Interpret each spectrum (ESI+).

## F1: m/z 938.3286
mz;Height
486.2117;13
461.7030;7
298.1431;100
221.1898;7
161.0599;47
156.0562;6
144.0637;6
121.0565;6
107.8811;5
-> Ion formula C43H56NO22+; adduct and structure open. Likely class: Organooxygen compounds. Eluted at 5.7 min.
Assigned peaks: 161.0599 = C10H9O2+; 221.1898 = C15H25O+; 298.1431 = C18H20NO3+; 486.2117 = C26H32NO8+

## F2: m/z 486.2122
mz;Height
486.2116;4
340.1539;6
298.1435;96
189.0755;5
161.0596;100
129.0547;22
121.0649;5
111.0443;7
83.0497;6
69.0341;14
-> Ion formula C26H32NO8+; adduct and structure open. Eluted at 5.7 min.
Assigned peaks: 69.0341 = C4H5O+; 83.0497 = C5H7O+; 111.0443 = C6H7O2+; 121.0649 = C8H9O+; 129.0547 = C6H9O3+; 161.0596 = C10H9O2+; 189.0755 = C8H13O5+; 298.1435 = C18H20NO3+; 340.1539 = C20H22NO4+; 486.2116 = precursor

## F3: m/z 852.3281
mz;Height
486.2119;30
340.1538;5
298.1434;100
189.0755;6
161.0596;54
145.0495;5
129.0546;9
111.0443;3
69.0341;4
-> C40H54NO19+; most likely C40H53NO19 as [M+H]+. No structure assigned. Eluted at 5.7 min.
Assigned peaks: 69.0341 = C4H5O+; 129.0546 = C6H9O3+; 145.0495 = C6H9O4+; 161.0596 = C10H9O2+; 189.0755 = C8H13O5+; 298.1434 = C18H20NO3+; 340.1538 = C20H22NO4+; 486.2119 = C26H32NO8+

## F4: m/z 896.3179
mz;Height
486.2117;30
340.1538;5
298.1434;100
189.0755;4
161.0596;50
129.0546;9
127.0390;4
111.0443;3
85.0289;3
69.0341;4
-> C41H54NO21+; most likely C41H53NO21 as [M+H]+. No structure assigned. Likely class: Organooxygen compounds. Eluted at 5.7 min.
Assigned peaks: 69.0341 = C4H5O+; 129.0546 = C6H9O3+; 161.0596 = C10H9O2+; 298.1434 = C18H20NO3+; 340.1538 = C20H22NO4+; 486.2117 = C26H32NO8+

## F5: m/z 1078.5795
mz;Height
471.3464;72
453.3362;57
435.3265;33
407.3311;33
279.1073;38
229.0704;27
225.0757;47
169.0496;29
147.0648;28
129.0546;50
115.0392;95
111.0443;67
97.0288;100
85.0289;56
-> Ion formula C52H88NO22+; adduct and structure open. Eluted at 5.7 min.
Assigned peaks: 85.0289 = C4H5O2+; 97.0288 = C5H5O2+; 111.0443 = C6H7O2+; 115.0392 = C5H7O3+; 129.0546 = C6H9O3+; 147.0648 = C6H11O4+; 169.0496 = C8H9O4+; 225.0757 = C11H13O5+; 229.0704 = C10H13O6+; 279.1073 = C11H19O8+; 407.3311 = C29H43O+; 435.3265 = C30H43O2+; 453.3362 = C30H45O3+; 471.3464 = C30H47O4+

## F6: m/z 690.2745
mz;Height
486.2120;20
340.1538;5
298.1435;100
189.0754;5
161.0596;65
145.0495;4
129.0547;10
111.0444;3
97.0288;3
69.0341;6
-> C34H44NO14+; most likely C34H43NO14 as [M+H]+. No structure assigned. Eluted at 5.7 min.
Assigned peaks: 69.0341 = C4H5O+; 129.0547 = C6H9O3+; 161.0596 = C10H9O2+; 189.0754 = C8H13O5+; 298.1435 = C18H20NO3+; 340.1538 = C20H22NO4+; 486.2120 = C26H32NO8+

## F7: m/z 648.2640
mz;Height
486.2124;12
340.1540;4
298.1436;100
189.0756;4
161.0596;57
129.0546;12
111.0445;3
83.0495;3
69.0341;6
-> C32H42NO13+; most likely C32H41NO13 as [M+H]+. No structure assigned. Eluted at 5.7 min.
Assigned peaks: 69.0341 = C4H5O+; 129.0546 = C6H9O3+; 161.0596 = C10H9O2+; 189.0756 = C8H13O5+; 298.1436 = C18H20NO3+; 486.2124 = C26H32NO8+

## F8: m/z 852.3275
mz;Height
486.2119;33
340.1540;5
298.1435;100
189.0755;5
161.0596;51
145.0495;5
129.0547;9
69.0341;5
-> C40H54NO19+; most likely C40H53NO19 as [M+H]+. No structure assigned. Eluted at 5.7 min.
Assigned peaks: 69.0341 = C4H5O+; 129.0547 = C6H9O3+; 145.0495 = C6H9O4+; 161.0596 = C10H9O2+; 189.0755 = C8H13O5+; 298.1435 = C18H20NO3+; 340.1540 = C20H22NO4+; 486.2119 = C26H32NO8+

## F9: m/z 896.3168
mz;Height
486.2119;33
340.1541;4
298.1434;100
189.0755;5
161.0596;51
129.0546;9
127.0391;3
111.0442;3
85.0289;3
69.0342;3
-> C41H54NO21+; most likely C41H53NO21 as [M+H]+. No structure assigned. Eluted at 5.7 min.
Assigned peaks: 129.0546 = C6H9O3+; 161.0596 = C10H9O2+; 189.0755 = C8H13O5+; 298.1434 = C18H20NO3+; 340.1541 = C20H22NO4+; 486.2119 = C26H32NO8+

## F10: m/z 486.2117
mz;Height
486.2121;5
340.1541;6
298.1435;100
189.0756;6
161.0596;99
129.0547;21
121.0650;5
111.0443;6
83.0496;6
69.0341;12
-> C26H32NO8+; most likely C26H31NO8 as [M+H]+. No structure assigned. Eluted at 5.7 min.
Assigned peaks: 69.0341 = C4H5O+; 83.0496 = C5H7O+; 111.0443 = C6H7O2+; 121.0650 = C8H9O+; 129.0547 = C6H9O3+; 161.0596 = C10H9O2+; 189.0756 = C8H13O5+; 298.1435 = C18H20NO3+; 340.1541 = C20H22NO4+; 486.2121 = precursor
Possible structures for C26H31NO8 [M+H]+ (probability): COc1ccc(C=CC(=O)NCCc2ccc(OC3OC(C)C(OC(C)=O)C(O)C3O)cc2)cc1 (in silico) 16%; none of these 84%

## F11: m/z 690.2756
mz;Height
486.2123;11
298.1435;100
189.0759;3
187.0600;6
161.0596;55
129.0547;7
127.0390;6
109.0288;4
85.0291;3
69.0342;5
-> C34H44NO14+; most likely C34H43NO14 as [M+H]+. No structure assigned. Eluted at 5.7 min.
Assigned peaks: 69.0342 = C4H5O+; 109.0288 = C6H5O2+; 127.0390 = C6H7O3+; 129.0547 = C6H9O3+; 161.0596 = C10H9O2+; 187.0600 = C8H11O5+; 298.1435 = C18H20NO3+; 486.2123 = C26H32NO8+

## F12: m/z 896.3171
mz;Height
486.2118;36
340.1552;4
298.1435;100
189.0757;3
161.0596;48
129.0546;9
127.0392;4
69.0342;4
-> C41H54NO21+; most likely C41H53NO21 as [M+H]+. No structure assigned. Eluted at 5.7 min.
Assigned peaks: 129.0546 = C6H9O3+; 161.0596 = C10H9O2+; 298.1435 = C18H20NO3+; 486.2118 = C26H32NO8+

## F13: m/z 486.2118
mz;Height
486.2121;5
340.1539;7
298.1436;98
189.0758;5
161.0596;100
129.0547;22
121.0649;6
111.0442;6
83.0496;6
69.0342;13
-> C26H32NO8+; most likely C26H31NO8 as [M+H]+. No structure assigned. Eluted at 5.7 min.
Assigned peaks: 69.0342 = C4H5O+; 83.0496 = C5H7O+; 111.0442 = C6H7O2+; 121.0649 = C8H9O+; 129.0547 = C6H9O3+; 161.0596 = C10H9O2+; 189.0758 = C8H13O5+; 298.1436 = C18H20NO3+; 340.1539 = C20H22NO4+; 486.2121 = precursor
Possible structures for C26H31NO8 [M+H]+ (probability): COc1ccc(C=CC(=O)NCCc2ccc(OC3OC(C)C(OC(C)=O)C(O)C3O)cc2)cc1 (in silico) 16%; none of these 84%

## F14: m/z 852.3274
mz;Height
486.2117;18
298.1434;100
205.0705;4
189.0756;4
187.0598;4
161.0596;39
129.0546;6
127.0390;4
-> C40H54NO19+; most likely C40H53NO19 as [M+H]+. No structure assigned. Eluted at 5.7 min.
Assigned peaks: 127.0390 = C6H7O3+; 129.0546 = C6H9O3+; 161.0596 = C10H9O2+; 187.0598 = C8H11O5+; 298.1434 = C18H20NO3+; 486.2117 = C26H32NO8+

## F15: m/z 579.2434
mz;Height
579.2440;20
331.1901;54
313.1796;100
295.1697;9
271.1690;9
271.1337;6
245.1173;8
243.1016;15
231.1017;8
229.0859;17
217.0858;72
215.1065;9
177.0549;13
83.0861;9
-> C29H39O12+; most likely C29H38O12 as [M+H]+. No structure assigned. Likely class: Prenol lipids. Eluted at 5.7 min.
Assigned peaks: 83.0861 = C6H11+; 177.0549 = C10H9O3+; 215.1065 = C14H15O2+; 217.0858 = C13H13O3+; 229.0859 = C14H13O3+; 231.1017 = C14H15O3+; 243.1016 = C15H15O3+; 245.1173 = C15H17O3+; 271.1337 = C17H19O3+; 271.1690 = C18H23O2+; 295.1697 = C20H23O2+; 313.1796 = C20H25O3+; 331.1901 = C20H27O4+; 579.2440 = precursor

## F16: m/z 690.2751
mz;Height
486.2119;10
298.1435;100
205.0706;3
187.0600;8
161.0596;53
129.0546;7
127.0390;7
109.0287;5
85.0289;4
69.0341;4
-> C34H44NO14+; most likely C34H43NO14 as [M+H]+. No structure assigned. Eluted at 5.7 min.
Assigned peaks: 69.0341 = C4H5O+; 109.0287 = C6H5O2+; 127.0390 = C6H7O3+; 129.0546 = C6H9O3+; 161.0596 = C10H9O2+; 187.0600 = C8H11O5+; 298.1435 = C18H20NO3+; 486.2119 = C26H32NO8+

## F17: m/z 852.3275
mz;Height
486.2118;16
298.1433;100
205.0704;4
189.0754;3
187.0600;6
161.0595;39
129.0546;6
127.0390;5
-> C40H54NO19+; most likely C40H53NO19 as [M+H]+. No structure assigned. Likely class: Organooxygen compounds. Eluted at 5.7 min.
Assigned peaks: 127.0390 = C6H7O3+; 129.0546 = C6H9O3+; 161.0595 = C10H9O2+; 187.0600 = C8H11O5+; 298.1433 = C18H20NO3+; 486.2118 = C26H32NO8+

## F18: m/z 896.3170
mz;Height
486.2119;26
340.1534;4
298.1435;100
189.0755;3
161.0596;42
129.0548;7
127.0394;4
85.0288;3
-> C41H54NO21+; most likely C41H53NO21 as [M+H]+. No structure assigned. Likely class: Organooxygen compounds. Eluted at 5.7 min.
Assigned peaks: 129.0548 = C6H9O3+; 161.0596 = C10H9O2+; 298.1435 = C18H20NO3+; 340.1534 = C20H22NO4+; 486.2119 = C26H32NO8+

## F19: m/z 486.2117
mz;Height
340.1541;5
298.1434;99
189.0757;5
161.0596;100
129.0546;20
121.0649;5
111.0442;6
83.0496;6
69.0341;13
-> C26H32NO8+; most likely C26H31NO8 as [M+H]+. No structure assigned. Eluted at 5.7 min.
Assigned peaks: 69.0341 = C4H5O+; 83.0496 = C5H7O+; 111.0442 = C6H7O2+; 121.0649 = C8H9O+; 129.0546 = C6H9O3+; 161.0596 = C10H9O2+; 189.0757 = C8H13O5+; 298.1434 = C18H20NO3+; 340.1541 = C20H22NO4+
Possible structures for C26H31NO8 [M+H]+ (probability): COc1ccc(C=CC(=O)NCCc2ccc(OC3OC(C)C(OC(C)=O)C(O)C3O)cc2)cc1 (in silico) 16%; none of these 84%

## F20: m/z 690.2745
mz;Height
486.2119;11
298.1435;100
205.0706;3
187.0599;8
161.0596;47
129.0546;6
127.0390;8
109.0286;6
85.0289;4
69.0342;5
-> C34H44NO14+; most likely C34H43NO14 as [M+H]+. No structure assigned. Eluted at 5.8 min.
Assigned peaks: 69.0342 = C4H5O+; 109.0286 = C6H5O2+; 127.0390 = C6H7O3+; 129.0546 = C6H9O3+; 161.0596 = C10H9O2+; 187.0599 = C8H11O5+; 298.1435 = C18H20NO3+; 486.2119 = C26H32NO8+

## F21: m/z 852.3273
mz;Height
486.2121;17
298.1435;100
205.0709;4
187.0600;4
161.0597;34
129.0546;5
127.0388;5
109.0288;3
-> C40H54NO19+; most likely C40H53NO19 as [M+H]+. No structure assigned. Eluted at 5.8 min.
Assigned peaks: 127.0388 = C6H7O3+; 129.0546 = C6H9O3+; 161.0597 = C10H9O2+; 187.0600 = C8H11O5+; 298.1435 = C18H20NO3+; 486.2121 = C26H32NO8+

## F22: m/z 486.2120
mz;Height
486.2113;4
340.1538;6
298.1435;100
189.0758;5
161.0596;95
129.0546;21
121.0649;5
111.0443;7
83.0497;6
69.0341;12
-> C26H32NO8+; most likely C26H31NO8 as [M+H]+. No structure assigned. Eluted at 5.8 min.
Assigned peaks: 69.0341 = C4H5O+; 83.0497 = C5H7O+; 111.0443 = C6H7O2+; 121.0649 = C8H9O+; 129.0546 = C6H9O3+; 161.0596 = C10H9O2+; 189.0758 = C8H13O5+; 298.1435 = C18H20NO3+; 340.1538 = C20H22NO4+; 486.2113 = precursor
Possible structures for C26H31NO8 [M+H]+ (probability): COc1ccc(C=CC(=O)NCCc2ccc(OC3OC(C)C(OC(C)=O)C(O)C3O)cc2)cc1 (in silico) 16%; none of these 84%

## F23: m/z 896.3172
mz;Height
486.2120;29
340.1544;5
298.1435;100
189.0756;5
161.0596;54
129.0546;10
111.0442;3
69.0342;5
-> C41H54NO21+; most likely C41H53NO21 as [M+H]+. No structure assigned. Eluted at 5.8 min.
Assigned peaks: 69.0342 = C4H5O+; 129.0546 = C6H9O3+; 161.0596 = C10H9O2+; 189.0756 = C8H13O5+; 298.1435 = C18H20NO3+; 340.1544 = C20H22NO4+; 486.2120 = C26H32NO8+

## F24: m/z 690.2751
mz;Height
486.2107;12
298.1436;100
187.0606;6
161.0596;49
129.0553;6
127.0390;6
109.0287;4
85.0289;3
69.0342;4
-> C34H44NO14+; most likely C34H43NO14 as [M+H]+. No structure assigned. Eluted at 5.8 min.
Assigned peaks: 69.0342 = C4H5O+; 127.0390 = C6H7O3+; 129.0553 = C6H9O3+; 161.0596 = C10H9O2+; 187.0606 = C8H11O5+; 298.1436 = C18H20NO3+

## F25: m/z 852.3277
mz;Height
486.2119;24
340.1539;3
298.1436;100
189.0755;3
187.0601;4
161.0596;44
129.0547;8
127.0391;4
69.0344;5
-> C40H54NO19+; most likely C40H53NO19 as [M+H]+. No structure assigned. Eluted at 5.8 min.
Assigned peaks: 69.0344 = C4H5O+; 127.0391 = C6H7O3+; 129.0547 = C6H9O3+; 161.0596 = C10H9O2+; 298.1436 = C18H20NO3+; 486.2119 = C26H32NO8+

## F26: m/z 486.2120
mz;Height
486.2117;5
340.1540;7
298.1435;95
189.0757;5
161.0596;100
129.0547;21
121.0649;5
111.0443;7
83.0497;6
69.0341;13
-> C26H32NO8+; most likely C26H31NO8 as [M+H]+. No structure assigned. Eluted at 5.8 min.
Assigned peaks: 69.0341 = C4H5O+; 83.0497 = C5H7O+; 111.0443 = C6H7O2+; 121.0649 = C8H9O+; 129.0547 = C6H9O3+; 161.0596 = C10H9O2+; 189.0757 = C8H13O5+; 298.1435 = C18H20NO3+; 340.1540 = C20H22NO4+; 486.2117 = precursor
Possible structures for C26H31NO8 [M+H]+ (probability): COc1ccc(C=CC(=O)NCCc2ccc(OC3OC(C)C(OC(C)=O)C(O)C3O)cc2)cc1 (in silico) 16%; none of these 84%

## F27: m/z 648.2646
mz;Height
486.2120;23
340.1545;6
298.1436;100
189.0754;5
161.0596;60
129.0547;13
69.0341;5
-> C32H42NO13+; most likely C32H41NO13 as [M+H]+. No structure assigned. Eluted at 5.8 min.
Assigned peaks: 69.0341 = C4H5O+; 129.0547 = C6H9O3+; 161.0596 = C10H9O2+; 189.0754 = C8H13O5+; 298.1436 = C18H20NO3+; 340.1545 = C20H22NO4+; 486.2120 = C26H32NO8+

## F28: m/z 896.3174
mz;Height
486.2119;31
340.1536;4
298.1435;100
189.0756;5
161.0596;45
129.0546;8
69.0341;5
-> C41H54NO21+; most likely C41H53NO21 as [M+H]+. No structure assigned. Eluted at 5.8 min.
Assigned peaks: 69.0341 = C4H5O+; 129.0546 = C6H9O3+; 161.0596 = C10H9O2+; 189.0756 = C8H13O5+; 298.1435 = C18H20NO3+; 486.2119 = C26H32NO8+

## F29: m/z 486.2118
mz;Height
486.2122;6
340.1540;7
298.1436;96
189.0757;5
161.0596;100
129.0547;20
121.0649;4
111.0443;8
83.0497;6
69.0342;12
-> C26H32NO8+; most likely C26H31NO8 as [M+H]+. No structure assigned. Eluted at 5.8 min.
Assigned peaks: 69.0342 = C4H5O+; 83.0497 = C5H7O+; 111.0443 = C6H7O2+; 121.0649 = C8H9O+; 129.0547 = C6H9O3+; 161.0596 = C10H9O2+; 189.0757 = C8H13O5+; 298.1436 = C18H20NO3+; 340.1540 = C20H22NO4+; 486.2122 = precursor
Possible structures for C26H31NO8 [M+H]+ (probability): COc1ccc(C=CC(=O)NCCc2ccc(OC3OC(C)C(OC(C)=O)C(O)C3O)cc2)cc1 (in silico) 16%; none of these 84%

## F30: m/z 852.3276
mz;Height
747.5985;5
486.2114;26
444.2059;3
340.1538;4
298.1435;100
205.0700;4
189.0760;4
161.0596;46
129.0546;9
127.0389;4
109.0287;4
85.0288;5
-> C40H54NO19+; most likely C40H53NO19 as [M+H]+. No structure assigned. Eluted at 5.8 min.
Assigned peaks: 85.0288 = C4H5O2+; 109.0287 = C6H5O2+; 127.0389 = C6H7O3+; 129.0546 = C6H9O3+; 161.0596 = C10H9O2+; 189.0760 = C8H13O5+; 298.1435 = C18H20NO3+; 340.1538 = C20H22NO4+; 486.2114 = C26H32NO8+

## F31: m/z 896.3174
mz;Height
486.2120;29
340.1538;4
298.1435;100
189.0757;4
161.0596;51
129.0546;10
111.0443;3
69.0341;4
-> C41H54NO21+; most likely C41H53NO21 as [M+H]+. No structure assigned. Likely class: Organooxygen compounds. Eluted at 5.8 min.
Assigned peaks: 69.0341 = C4H5O+; 129.0546 = C6H9O3+; 161.0596 = C10H9O2+; 189.0757 = C8H13O5+; 298.1435 = C18H20NO3+; 340.1538 = C20H22NO4+; 486.2120 = C26H32NO8+

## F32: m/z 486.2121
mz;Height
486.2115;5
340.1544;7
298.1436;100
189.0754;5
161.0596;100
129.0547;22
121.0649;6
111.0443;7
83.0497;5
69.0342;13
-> C26H32NO8+; most likely C26H31NO8 as [M+H]+. No structure assigned. Eluted at 5.8 min.
Assigned peaks: 69.0342 = C4H5O+; 83.0497 = C5H7O+; 111.0443 = C6H7O2+; 121.0649 = C8H9O+; 129.0547 = C6H9O3+; 161.0596 = C10H9O2+; 189.0754 = C8H13O5+; 298.1436 = C18H20NO3+; 340.1544 = C20H22NO4+; 486.2115 = precursor
Possible structures for C26H31NO8 [M+H]+ (probability): COc1ccc(C=CC(=O)NCCc2ccc(OC3OC(C)C(OC(C)=O)C(O)C3O)cc2)cc1 (in silico) 16%; none of these 84%

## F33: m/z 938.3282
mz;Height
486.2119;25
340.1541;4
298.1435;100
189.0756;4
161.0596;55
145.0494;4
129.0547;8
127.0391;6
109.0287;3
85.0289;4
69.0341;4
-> Ion formula C43H56NO22+; adduct and structure open. Eluted at 5.8 min.
Assigned peaks: 69.0341 = C4H5O+; 127.0391 = C6H7O3+; 129.0547 = C6H9O3+; 145.0494 = C6H9O4+; 161.0596 = C10H9O2+; 298.1435 = C18H20NO3+; 340.1541 = C20H22NO4+; 486.2119 = C26H32NO8+

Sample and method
Species: Teucrium scorodonia
MS platform: Orbitrap Fusion
Setting: botanical garden, adult live plants
Material: stem
Study: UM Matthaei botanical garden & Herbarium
Tags: Plant peptides
Accession: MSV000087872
